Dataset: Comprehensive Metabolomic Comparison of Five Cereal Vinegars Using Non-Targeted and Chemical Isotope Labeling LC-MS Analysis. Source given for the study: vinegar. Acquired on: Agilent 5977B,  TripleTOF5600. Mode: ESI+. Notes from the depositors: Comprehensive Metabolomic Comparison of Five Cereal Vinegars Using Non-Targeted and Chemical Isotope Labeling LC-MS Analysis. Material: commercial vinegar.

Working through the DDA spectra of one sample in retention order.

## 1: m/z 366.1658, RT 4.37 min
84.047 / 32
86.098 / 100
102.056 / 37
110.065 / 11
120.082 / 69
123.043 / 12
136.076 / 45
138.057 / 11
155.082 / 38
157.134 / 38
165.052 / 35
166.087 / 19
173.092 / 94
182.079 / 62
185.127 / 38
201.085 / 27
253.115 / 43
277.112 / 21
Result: Ion C17H24N3O6+, likely [M+H]+ of C17H23N3O6; structure open.
Ranked candidates for C17H23N3O6 [M+H]+: 48% Glu-Ala-Phe, CC(NC(=O)C(N)CCC(=O)O)C(=O)NC(Cc1ccccc1)C(=O)O | 5% Ala-Glu-Phe, CC(N)C(=O)NC(CCC(=O)O)C(=O)NC(Cc1ccccc1)C(=O)O | 47% none of these
Fragment ions: m/z 86.098 C5H12N+ | m/z 102.056 C4H8NO2+ | m/z 120.082 C8H10N+ | m/z 123.043 C5H5N3O+• | m/z 136.076 C8H10NO+ | m/z 155.082 C7H11N2O2+ | m/z 157.134 C8H17N2O+ | m/z 165.052 C7H7N3O2+• | m/z 166.087 C9H12NO2+ | m/z 173.092 C7H13N2O3+ (C10H11NO3 lost)

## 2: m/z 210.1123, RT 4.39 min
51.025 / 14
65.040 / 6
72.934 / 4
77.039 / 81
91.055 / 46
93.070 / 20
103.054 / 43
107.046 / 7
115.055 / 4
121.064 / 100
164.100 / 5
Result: Composition C11H16NO3+; not identified further.
Fragment ions: m/z 77.039 C6H5+ (C5H11NO3 lost) | m/z 91.055 C7H7+ (C4H9NO3 lost) | m/z 93.070 C7H9+ (C4H7NO3 lost) | m/z 103.054 C8H7+ (C3H9NO3 lost) | m/z 115.055 C9H7+ (C2H9NO3 lost) | m/z 121.064 C8H9O+ (C3H7NO2 lost)

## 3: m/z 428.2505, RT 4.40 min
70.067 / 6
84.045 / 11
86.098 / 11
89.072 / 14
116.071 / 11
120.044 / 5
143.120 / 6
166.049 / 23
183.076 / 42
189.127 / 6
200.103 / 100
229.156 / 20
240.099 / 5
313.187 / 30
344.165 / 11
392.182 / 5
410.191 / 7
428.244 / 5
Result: Ion C19H34N5O6+, likely [M+H]+ of C19H33N5O6; structure open.
Ranked candidates for C19H33N5O6 [M+H]+: 6% CC(C)CC(NC(=O)C(CCC(N)=O)NC(=O)C(C)N)C(=O)N1CCCC1C(=O)O (in silico) | 6% CCC(C)C(NC(=O)C(CCC(N)=O)NC(=O)C(C)N)C(=O)N1CCCC1C(=O)O (in silico) | 88% none of these
Fragment ions: m/z 84.045 C4H6NO+ | m/z 116.071 C5H10NO2+ | m/z 120.044 C7H6NO+ | m/z 166.049 C8H8NO3+ | m/z 183.076 C8H11N2O3+ | m/z 189.127 C13H17O+ | m/z 200.103 C8H14N3O3+ | m/z 229.156 C11H21N2O3+ (C8H13N3O3 lost) | m/z 240.099 C10H14N3O4+ (C9H20N2O2 lost) | m/z 313.187 C14H25N4O4+ (C5H9NO2 lost)

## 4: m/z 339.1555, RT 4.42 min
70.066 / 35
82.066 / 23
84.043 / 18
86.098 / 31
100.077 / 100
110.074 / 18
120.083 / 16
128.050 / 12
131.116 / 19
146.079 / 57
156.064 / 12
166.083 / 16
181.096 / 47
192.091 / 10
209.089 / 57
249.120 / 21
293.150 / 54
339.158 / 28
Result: Ion C16H23N2O6+, likely [M+H]+ of C16H22N2O6; structure open. Likely class: Carboxylic acids and derivatives.
Fragment ions: m/z 70.066 C4H8N+ | m/z 82.066 C5H8N+ | m/z 84.043 C4H6NO+ | m/z 86.098 C5H12N+ | m/z 100.077 C5H10NO+ | m/z 128.050 C9H6N+ | m/z 156.064 C7H10NO3+ (C9H13NO3 lost) | m/z 181.096 C9H13N2O2+ (C7H10O4 lost) | m/z 293.150 C15H21N2O4+ (CH2O2 lost) | m/z 339.158 C16H23N2O6+ precursor

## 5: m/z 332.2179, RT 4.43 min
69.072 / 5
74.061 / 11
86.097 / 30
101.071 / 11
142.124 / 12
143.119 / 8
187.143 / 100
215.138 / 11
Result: Ion C15H30N3O5+, likely [M+H]+ of C15H29N3O5; structure open. Likely class: Carboxylic acids and derivatives.
Ranked candidates for C15H29N3O5 [M+H]+: 16% Thr-Leu-Val, CC(C)CC(NC(=O)C(N)C(C)O)C(=O)NC(C(=O)O)C(C)C | 11% Thr-Ile-Val, CCC(C)C(NC(=O)C(N)C(C)O)C(=O)NC(C(=O)O)C(C)C | 73% none of these
Fragment ions: m/z 74.061 C3H8NO+ | m/z 86.097 C5H12N+ | m/z 101.071 C4H9N2O+ | m/z 142.124 C8H16NO+ (C7H14N2O4 lost) | m/z 143.119 C7H15N2O+ (C8H15NO4 lost) | m/z 187.143 C9H19N2O2+ (C6H11NO3 lost) | m/z 215.138 C10H19N2O3+ (C5H11NO2 lost)

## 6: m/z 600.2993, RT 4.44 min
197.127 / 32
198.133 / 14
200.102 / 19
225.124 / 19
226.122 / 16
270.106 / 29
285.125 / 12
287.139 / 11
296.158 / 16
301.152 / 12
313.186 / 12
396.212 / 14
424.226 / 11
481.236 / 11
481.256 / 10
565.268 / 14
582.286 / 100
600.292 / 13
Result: Unknown.

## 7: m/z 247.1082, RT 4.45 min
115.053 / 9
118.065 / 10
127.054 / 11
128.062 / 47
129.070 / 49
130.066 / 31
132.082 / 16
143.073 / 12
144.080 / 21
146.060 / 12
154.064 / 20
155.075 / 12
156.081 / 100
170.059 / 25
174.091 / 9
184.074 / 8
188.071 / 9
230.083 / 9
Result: Level 3: related to the [M+H]+ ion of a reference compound, COC(=O)C1(C)NCCc2c1[nH]c1ccccc21, with +O -CH2 (+1.9793 Da). So [M+H]+ of C13H14N2O3. The scaffold is a hypothesis.
Fragment ions: m/z 115.053 C9H7+ (C4H8N2O3 lost) | m/z 118.065 C8H8N+ (C5H7NO3 lost) | m/z 127.054 C10H7+ (C3H8N2O3 lost) | m/z 128.062 C10H8+• | m/z 129.070 C10H9+ (C3H6N2O3 lost) | m/z 130.066 C9H8N+ (C4H7NO3 lost) | m/z 143.073 C10H9N+• | m/z 144.080 C10H10N+ (C3H5NO3 lost) | m/z 146.060 C9H8NO+ (C4H7NO2 lost) | m/z 156.081 C11H10N+ (C2H5NO3 lost) | m/z 188.071 C11H10NO2+ (C2H5NO lost) | m/z 230.083 C13H12NO3+ (NH3 lost)

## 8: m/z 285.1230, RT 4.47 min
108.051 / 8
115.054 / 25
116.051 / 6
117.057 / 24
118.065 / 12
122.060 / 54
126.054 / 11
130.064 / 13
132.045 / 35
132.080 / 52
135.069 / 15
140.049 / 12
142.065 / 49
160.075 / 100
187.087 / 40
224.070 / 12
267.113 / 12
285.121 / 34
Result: Ion C16H17N2O3+, likely [M+H]+ of C16H16N2O3; structure open.
Fragment ions: m/z 115.054 C9H7+ (C7H10N2O3 lost) | m/z 116.051 C8H6N+ (C8H11NO3 lost) | m/z 117.057 C8H7N+• | m/z 118.065 C8H8N+ (C8H9NO3 lost) | m/z 122.060 C7H8NO+ (C9H9NO2 lost) | m/z 126.054 C6H8NO2+ (C10H9NO lost) | m/z 130.064 C9H8N+ (C7H9NO3 lost) | m/z 132.045 C8H6NO+ (C8H11NO2 lost) | m/z 132.080 C9H10N+ (C7H7NO3 lost) | m/z 135.069 C8H9NO+• | m/z 140.049 C10H6N+ (C6H11NO3 lost) | m/z 142.065 C10H8N+ (C6H9NO3 lost) | m/z 160.075 C10H10NO+ (C6H7NO2 lost) | m/z 187.087 C11H11N2O+ (C5H6O2 lost) | m/z 224.070 C14H10NO2+ (C2H7NO lost) | m/z 267.113 C16H15N2O2+ (H2O lost) | m/z 285.121 C16H17N2O3+ precursor

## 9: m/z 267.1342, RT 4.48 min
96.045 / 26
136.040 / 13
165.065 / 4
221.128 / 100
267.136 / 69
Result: Ion C13H19N2O4+, likely [M+H]+ of C13H18N2O4; structure open. Likely class: Carboxylic acids and derivatives.
Ranked candidates for C13H18N2O4 [M+H]+: 24% 4-methyl-2-[(2-pyridin-3-yloxyacetyl)amino]pentanoic acid, CC(C)CC(NC(=O)COc1cccnc1)C(=O)O | 76% none of these
Fragment ions: m/z 96.045 C5H6NO+ (C8H13NO3 lost) | m/z 136.040 C7H6NO2+ (C6H13NO2 lost) | m/z 165.065 C8H9N2O2+ (C5H10O2 lost) | m/z 221.128 C12H17N2O2+ (CH2O2 lost) | m/z 267.136 C13H19N2O4+ precursor

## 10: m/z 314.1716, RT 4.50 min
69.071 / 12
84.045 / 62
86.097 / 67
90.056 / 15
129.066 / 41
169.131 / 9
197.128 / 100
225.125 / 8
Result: Composition C14H24N3O5+; not identified further.
Fragment ions: m/z 84.045 C4H6NO+ | m/z 86.097 C5H12N+ | m/z 90.056 C3H8NO2+ | m/z 129.066 C5H9N2O2+ (C9H15NO3 lost) | m/z 197.128 C10H17N2O2+ (C4H7NO3 lost) | m/z 225.125 C11H17N2O3+ (C3H7NO2 lost)

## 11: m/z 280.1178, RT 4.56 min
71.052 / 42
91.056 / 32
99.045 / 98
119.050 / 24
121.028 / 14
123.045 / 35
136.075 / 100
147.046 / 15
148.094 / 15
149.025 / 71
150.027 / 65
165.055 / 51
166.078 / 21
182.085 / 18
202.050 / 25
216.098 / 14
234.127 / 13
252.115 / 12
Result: Ion C14H18NO5+, likely [M+H]+ of C14H17NO5; structure open. Likely class: Carboxylic acids and derivatives.
Ranked candidates for C14H17NO5 [M+H]+: 10% CC(=O)CCC(=O)NC(Cc1ccc(O)cc1)C(=O)O (in silico) | 90% none of these
Fragment ions: m/z 99.045 C5H7O2+ (C9H11NO3 lost) | m/z 119.050 C8H7O+ (C6H11NO4 lost) | m/z 121.028 C7H5O2+ (C7H13NO3 lost) | m/z 123.045 C7H7O2+ (C7H11NO3 lost) | m/z 136.075 C8H10NO+ (C6H8O4 lost) | m/z 165.055 C9H9O3+ (C5H9NO2 lost) | m/z 166.078 C13H10+• | m/z 202.050 C11H8NO3+ (C3H10O2 lost)

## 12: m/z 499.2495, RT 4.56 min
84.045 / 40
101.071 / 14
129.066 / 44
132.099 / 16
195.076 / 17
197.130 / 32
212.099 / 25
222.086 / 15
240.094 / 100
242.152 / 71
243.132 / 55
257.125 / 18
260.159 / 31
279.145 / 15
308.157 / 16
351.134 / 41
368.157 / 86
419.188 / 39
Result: Ion C21H35N6O8+, likely [M+H]+ of C21H34N6O8; structure open. Likely class: Polypeptides.
Fragment ions: m/z 84.045 C4H6NO+ | m/z 101.071 C4H9N2O+ | m/z 129.066 C5H9N2O2+ | m/z 195.076 C9H11N2O3+ | m/z 197.130 C10H17N2O2+ | m/z 240.094 C5H14N5O6+ | m/z 243.132 C9H17N5O3+• | m/z 308.157 C10H22N5O6+ (C11H13NO2 lost) | m/z 368.157 C15H22N5O6+ (C6H13NO2 lost) | m/z 419.188 C15H27N6O8+ (C6H8 lost)

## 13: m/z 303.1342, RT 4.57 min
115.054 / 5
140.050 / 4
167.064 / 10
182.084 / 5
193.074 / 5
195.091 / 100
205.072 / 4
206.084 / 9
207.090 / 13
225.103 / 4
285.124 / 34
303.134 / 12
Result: Ion C16H19N2O4+, likely [M+H]+ of C16H18N2O4; structure open. Likely class: Harmala alkaloids.
Ranked candidates for C16H18N2O4 [M+H]+: 58% Aspergillspin B, OCC(O)C(O)CC(O)c1nccc2c1[nH]c1ccccc12 | 42% none of these
Fragment ions: m/z 115.054 C9H7+ (C7H12N2O4 lost) | m/z 140.050 C10H6N+ (C6H13NO4 lost) | m/z 195.091 C13H11N2+ (C3H8O4 lost) | m/z 207.090 C14H11N2+ (C2H8O4 lost) | m/z 225.103 C14H13N2O+ (C2H6O3 lost) | m/z 285.124 C16H17N2O3+ (H2O lost) | m/z 303.134 C16H19N2O4+ precursor

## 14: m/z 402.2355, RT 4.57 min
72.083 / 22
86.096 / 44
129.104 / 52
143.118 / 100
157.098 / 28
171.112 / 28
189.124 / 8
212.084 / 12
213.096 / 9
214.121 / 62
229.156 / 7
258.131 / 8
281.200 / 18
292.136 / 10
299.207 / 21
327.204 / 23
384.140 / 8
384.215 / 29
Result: Ion C17H32N5O6+, likely [M+H]+ of C17H31N5O6; structure open. Likely class: Polypeptides.
Fragment ions: m/z 86.096 C5H12N+ | m/z 143.118 C7H15N2O+ | m/z 157.098 C7H13N2O2+ | m/z 189.124 C8H17N2O3+ | m/z 212.084 C14H12O2+• | m/z 229.156 C11H21N2O3+ (C6H11N3O3 lost) | m/z 299.207 C14H27N4O3+ (C3H5NO3 lost) | m/z 327.204 C15H27N4O4+ (C2H5NO2 lost)

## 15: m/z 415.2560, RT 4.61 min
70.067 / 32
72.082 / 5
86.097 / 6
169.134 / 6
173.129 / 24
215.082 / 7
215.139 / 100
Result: Ion C19H35N4O6+, likely [M+H]+ of C19H34N4O6; structure open. Likely class: Polypeptides.
Ranked candidates for C19H34N4O6 [M+H]+: 8% CCC(C)C(NC(=O)C(N)CO)C(=O)N1CCCC1C(=O)NC(C(=O)O)C(C)C (in silico) | 4% CC(C)CC(NC(=O)C(N)CO)C(=O)N1CCCC1C(=O)NC(C(=O)O)C(C)C (in silico) | 88% none of these
Fragment ions: m/z 86.097 C5H12N+ | m/z 169.134 C9H17N2O+ | m/z 173.129 C8H17N2O2+ | m/z 215.082 C12H11N2O2+ | m/z 215.139 C10H19N2O3+

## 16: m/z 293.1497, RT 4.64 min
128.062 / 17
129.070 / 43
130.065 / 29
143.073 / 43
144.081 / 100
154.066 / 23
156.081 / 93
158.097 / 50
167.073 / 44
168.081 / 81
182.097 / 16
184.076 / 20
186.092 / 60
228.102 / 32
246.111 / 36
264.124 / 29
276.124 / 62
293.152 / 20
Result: Ion C15H21N2O4+, likely [M+H]+ of C15H20N2O4; structure open.
Fragment ions: m/z 128.062 C10H8+• | m/z 129.070 C10H9+ (C5H12N2O4 lost) | m/z 130.065 C9H8N+ (C6H13NO4 lost) | m/z 143.073 C10H9N+• | m/z 144.081 C10H10N+ (C5H11NO4 lost) | m/z 154.066 C11H8N+ (C4H13NO4 lost) | m/z 156.081 C11H10N+ (C4H11NO4 lost) | m/z 158.097 C11H12N+ (C4H9NO4 lost) | m/z 167.073 C12H9N+• | m/z 168.081 C12H10N+ (C3H11NO4 lost) | m/z 182.097 C13H12N+ (C2H9NO4 lost) | m/z 184.076 C12H10NO+ (C3H11NO3 lost) | m/z 186.092 C12H12NO+ (C3H9NO3 lost) | m/z 228.102 C14H14NO2+ (CH7NO2 lost) | m/z 246.111 C14H16NO3+ (CH5NO lost) | m/z 264.124 C14H18NO4+ (CH3N lost) | m/z 276.124 C15H18NO4+ (NH3 lost) | m/z 293.152 C15H21N2O4+ precursor

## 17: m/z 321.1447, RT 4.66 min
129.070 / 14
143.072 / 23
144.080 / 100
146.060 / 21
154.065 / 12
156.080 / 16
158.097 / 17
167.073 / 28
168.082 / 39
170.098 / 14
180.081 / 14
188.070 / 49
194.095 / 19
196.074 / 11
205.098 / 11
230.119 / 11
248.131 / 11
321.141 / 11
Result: Ion C16H21N2O5+, likely [M+H]+ of C16H20N2O5; structure open.
Fragment ions: m/z 129.070 C10H9+ (C6H12N2O5 lost) | m/z 143.072 C10H9N+• | m/z 144.080 C10H10N+ (C6H11NO5 lost) | m/z 146.060 C9H8NO+ (C7H13NO4 lost) | m/z 154.065 C11H8N+ (C5H13NO5 lost) | m/z 156.080 C11H10N+ (C5H11NO5 lost) | m/z 158.097 C11H12N+ (C5H9NO5 lost) | m/z 167.073 C12H9N+• | m/z 168.082 C12H10N+ (C4H11NO5 lost) | m/z 180.081 C13H10N+ (C3H11NO5 lost) | m/z 188.070 C11H10NO2+ (C5H11NO3 lost) | m/z 194.095 C14H12N+ (C2H9NO5 lost) | m/z 196.074 C13H10NO+ (C3H11NO4 lost) | m/z 205.098 C11H13N2O2+ (C5H8O3 lost) | m/z 230.119 C14H16NO2+ (C2H5NO3 lost) | m/z 321.141 C16H21N2O5+ precursor

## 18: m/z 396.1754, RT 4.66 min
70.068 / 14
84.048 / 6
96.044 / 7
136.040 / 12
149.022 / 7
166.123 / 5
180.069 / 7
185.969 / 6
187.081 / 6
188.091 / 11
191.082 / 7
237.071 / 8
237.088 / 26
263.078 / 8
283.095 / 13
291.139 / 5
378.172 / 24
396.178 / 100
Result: Composition C18H26N3O7+; not identified further. This ion alone may not settle the call.
Fragment ions: m/z 96.044 C5H6NO+ | m/z 136.040 C7H6NO2+ | m/z 166.123 C10H16NO+ | m/z 180.069 C12H8N2+• | m/z 188.091 C8H14NO4+ | m/z 191.082 C10H11N2O2+ | m/z 237.071 C7H13N2O7+ (C11H13N lost) | m/z 237.088 C11H13N2O4+ (C7H13NO3 lost) | m/z 263.078 C13H13NO5+• | m/z 396.178 C18H26N3O7+ precursor

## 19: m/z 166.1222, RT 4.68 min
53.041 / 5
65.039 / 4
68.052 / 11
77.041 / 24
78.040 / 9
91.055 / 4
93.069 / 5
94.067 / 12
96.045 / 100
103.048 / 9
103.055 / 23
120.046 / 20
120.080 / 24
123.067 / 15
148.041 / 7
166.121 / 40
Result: Composition C10H16NO+; not identified further.
Fragment ions: m/z 65.039 C5H5+ (C5H11NO lost) | m/z 91.055 C7H7+ (C3H9NO lost) | m/z 93.069 C7H9+ (C3H7NO lost) | m/z 96.045 C5H6NO+ (C5H10 lost) | m/z 103.055 C8H7+ (C2H9NO lost) | m/z 120.080 C8H10N+ (C2H6O lost) | m/z 123.067 C7H9NO+• | m/z 166.121 C10H16NO+ precursor

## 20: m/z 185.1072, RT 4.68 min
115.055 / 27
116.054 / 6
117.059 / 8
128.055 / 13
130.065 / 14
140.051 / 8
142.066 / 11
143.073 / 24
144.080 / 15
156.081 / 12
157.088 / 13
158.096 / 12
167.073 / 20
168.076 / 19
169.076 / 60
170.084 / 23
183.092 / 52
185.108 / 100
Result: Ion C12H13N2+, likely [M+H]+ of C12H12N2; structure open.
Fragment ions: m/z 115.055 C9H7+ (C3H6N2 lost) | m/z 130.065 C9H8N+ (C3H5N lost) | m/z 140.051 C10H6N+ (C2H7N lost) | m/z 142.066 C10H8N+ (C2H5N lost) | m/z 143.073 C10H9N+• | m/z 144.080 C10H10N+ (C2H3N lost) | m/z 156.081 C11H10N+ (CH3N lost) | m/z 157.088 C11H11N+• | m/z 158.096 C11H12N+ (HCN lost) | m/z 167.073 C12H9N+• | m/z 169.076 C11H9N2+ (CH4 lost) | m/z 170.084 C11H10N2+• | m/z 185.108 C12H13N2+ precursor

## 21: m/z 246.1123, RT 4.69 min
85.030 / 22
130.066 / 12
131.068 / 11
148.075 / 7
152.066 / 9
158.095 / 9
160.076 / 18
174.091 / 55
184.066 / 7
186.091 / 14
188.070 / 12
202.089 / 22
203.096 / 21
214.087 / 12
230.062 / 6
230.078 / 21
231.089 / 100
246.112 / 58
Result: Composition C14H16NO3+; not identified further. May be an in-source fragment.
Fragment ions: m/z 130.066 C9H8N+ (C5H8O3 lost) | m/z 148.075 C9H10NO+ (C5H6O2 lost) | m/z 160.076 C10H10NO+ (C4H6O2 lost) | m/z 174.091 C11H12NO+ (C3H4O2 lost) | m/z 186.091 C12H12NO+ (C2H4O2 lost) | m/z 188.070 C11H10NO2+ (C3H6O lost) | m/z 214.087 C13H12NO2+ (CH4O lost) | m/z 231.089 C13H13NO3+• | m/z 246.112 C14H16NO3+ precursor

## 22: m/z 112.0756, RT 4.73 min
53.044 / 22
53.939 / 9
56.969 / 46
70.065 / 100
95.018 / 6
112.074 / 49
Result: Composition C6H10NO+; not identified further.
Ranked candidates for C6H9NO [M+H]+: 6% N-Acetyl-2,3-dihydro-1H-pyrrole, CC(=O)N1C=CCC1 | 5% Cc1nc(C)c(C)o1 | 89% none of these
Fragment ions: m/z 70.065 C4H8N+ (C2H2O lost) | m/z 112.074 C6H10NO+ precursor

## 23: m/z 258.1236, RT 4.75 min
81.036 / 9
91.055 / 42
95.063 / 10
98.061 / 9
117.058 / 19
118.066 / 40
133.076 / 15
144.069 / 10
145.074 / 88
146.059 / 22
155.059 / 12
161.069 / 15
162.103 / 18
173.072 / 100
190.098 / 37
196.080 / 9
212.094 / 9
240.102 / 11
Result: Ion C14H16N3O2+, likely [M+H]+ of C14H15N3O2; structure open.
Fragment ions: m/z 91.055 C7H7+ (C7H9N3O2 lost) | m/z 98.061 C5H8NO+ (C9H8N2O lost) | m/z 117.058 C8H7N+• | m/z 118.066 C8H8N+ (C6H8N2O2 lost) | m/z 133.076 C8H9N2+ (C6H7NO2 lost) | m/z 144.069 C9H8N2+• | m/z 146.059 C9H8NO+ (C5H8N2O lost) | m/z 155.059 C10H7N2+ (C4H9NO2 lost) | m/z 162.103 C9H12N3+ (C5H4O2 lost) | m/z 173.072 C10H9N2O+ (C4H7NO lost) | m/z 190.098 C10H12N3O+ (C4H4O lost)

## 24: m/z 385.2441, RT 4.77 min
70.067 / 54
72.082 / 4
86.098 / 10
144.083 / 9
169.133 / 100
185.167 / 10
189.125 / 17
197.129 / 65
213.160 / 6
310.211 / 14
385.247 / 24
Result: Ion C18H33N4O5+, likely [M+H]+ of C18H32N4O5; structure open. Likely class: Polypeptides.
Ranked candidates for C18H32N4O5 [M+H]+: 9% CC(C)CC(NC(=O)C(NC(=O)C1CCCN1)C(C)C)C(=O)NCC(=O)O (in silico) | 6% CCC(C)C(NC(=O)C(NC(=O)C1CCCN1)C(C)C)C(=O)NCC(=O)O (in silico) | 85% none of these
Fragment ions: m/z 169.133 C9H17N2O+ | m/z 189.125 C11H15N3+• | m/z 197.129 C10H17N2O2+ (C8H16N2O3 lost) | m/z 213.160 C11H21N2O2+ (C7H12N2O3 lost) | m/z 310.211 C16H28N3O3+ (C2H5NO2 lost) | m/z 385.247 C18H33N4O5+ precursor

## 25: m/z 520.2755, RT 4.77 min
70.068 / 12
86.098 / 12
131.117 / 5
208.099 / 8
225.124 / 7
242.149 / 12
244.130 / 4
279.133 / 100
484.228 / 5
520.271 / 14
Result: Ion C25H38N5O7+, likely [M+H]+ of C25H37N5O7; structure open.
Ranked candidates for C25H37N5O7 [M+H]+: 6% CC(C)CC(N)C(=O)NC(CCC(N)=O)C(=O)N1CCCC1C(=O)NC(Cc1ccc(O)cc1)C(=O)O (in silico) | 4% CCC(C)C(N)C(=O)NC(CCC(N)=O)C(=O)N1CCCC1C(=O)NC(Cc1ccc(O)cc1)C(=O)O (in silico) | 90% none of these
Fragment ions: m/z 225.124 C11H17N2O3+ | m/z 242.149 C11H20N3O3+ | m/z 244.130 C10H18N3O4+ | m/z 520.271 C25H38N5O7+ precursor

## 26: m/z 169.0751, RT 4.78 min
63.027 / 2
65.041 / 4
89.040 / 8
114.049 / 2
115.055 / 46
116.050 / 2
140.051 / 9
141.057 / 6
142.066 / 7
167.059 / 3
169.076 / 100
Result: Composition C11H9N2+; not identified further. May be an in-source fragment.
Fragment ions: m/z 115.055 C9H7+ (C2H2N2 lost) | m/z 116.050 C8H6N+ (C3H3N lost) | m/z 141.057 C10H7N+• | m/z 142.066 C10H8N+ (HCN lost)

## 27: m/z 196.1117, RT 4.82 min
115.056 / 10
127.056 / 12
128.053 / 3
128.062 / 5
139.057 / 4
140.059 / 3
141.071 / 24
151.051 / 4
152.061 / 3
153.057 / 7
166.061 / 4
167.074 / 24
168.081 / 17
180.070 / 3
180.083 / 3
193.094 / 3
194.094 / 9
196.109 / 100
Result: No annotation.

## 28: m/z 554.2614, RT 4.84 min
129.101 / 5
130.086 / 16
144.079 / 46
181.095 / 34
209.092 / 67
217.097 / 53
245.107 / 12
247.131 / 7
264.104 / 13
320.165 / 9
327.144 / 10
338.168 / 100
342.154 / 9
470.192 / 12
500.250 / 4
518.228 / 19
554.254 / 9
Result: Not annotated.

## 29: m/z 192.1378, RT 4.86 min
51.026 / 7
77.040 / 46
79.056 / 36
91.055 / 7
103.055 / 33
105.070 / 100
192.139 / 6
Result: Composition C12H18NO+; not identified further.
Fragment ions: m/z 77.040 C6H5+ (C6H13NO lost) | m/z 91.055 C7H7+ (C5H11NO lost) | m/z 103.055 C8H7+ (C4H11NO lost) | m/z 105.070 C8H9+ (C4H9NO lost) | m/z 192.139 C12H18NO+ precursor
